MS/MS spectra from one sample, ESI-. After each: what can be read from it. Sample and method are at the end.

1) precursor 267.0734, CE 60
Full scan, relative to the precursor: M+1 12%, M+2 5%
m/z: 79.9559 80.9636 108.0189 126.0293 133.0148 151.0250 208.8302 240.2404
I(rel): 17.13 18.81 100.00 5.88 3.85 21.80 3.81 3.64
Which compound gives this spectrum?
Ion C10H11N4O5-, likely [M-H]- of C10H12N4O5; structure open. RT 171 s.
Ranked candidates for C10H12N4O5 [M-H]-: O=c1[nH]c(=O)c2ncn(C3CC(O)C(CO)O3)c2[nH]1 7%; xanthosine, O=c1nc(O)c2c(ncn2C2CC(O)C(CO)O2)[nH]1 4%; O=c1[nH]c(=O)n2c3c1ncn3C(CO)OC(CO)C2 3%; none of these 86%

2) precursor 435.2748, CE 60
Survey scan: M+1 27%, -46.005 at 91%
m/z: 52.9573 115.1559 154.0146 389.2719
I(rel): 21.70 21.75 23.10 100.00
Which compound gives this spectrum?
The ion is C25H39O6-. RT 367 s.
Assigned peaks: 389.2719 C24H37O4-

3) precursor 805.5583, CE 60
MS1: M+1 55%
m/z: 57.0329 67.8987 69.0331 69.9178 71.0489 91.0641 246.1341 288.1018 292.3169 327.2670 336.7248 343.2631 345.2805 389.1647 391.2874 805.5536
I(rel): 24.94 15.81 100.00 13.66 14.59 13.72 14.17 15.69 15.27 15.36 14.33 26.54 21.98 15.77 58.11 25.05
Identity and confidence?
The ion is C48H78NaO8-. This ion alone may not settle the call. RT 434 s.
Assigned peaks: 391.2874 C24H39O4-; 345.2805 C23H37O2-; 343.2631 C21H36NaO2-; 288.1018 C16H16O5-•; 69.0331 C2H6NaO-

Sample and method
Species: Rattus norvegicus
MS platform: Thermo Q Exactive Orbitrap
Time: 2 weeks
Dose: 100 mg/kg body weight
Material: feces
Health: CCl4-induced liver fibrosis
This injection: sample source: Sily
Dataset: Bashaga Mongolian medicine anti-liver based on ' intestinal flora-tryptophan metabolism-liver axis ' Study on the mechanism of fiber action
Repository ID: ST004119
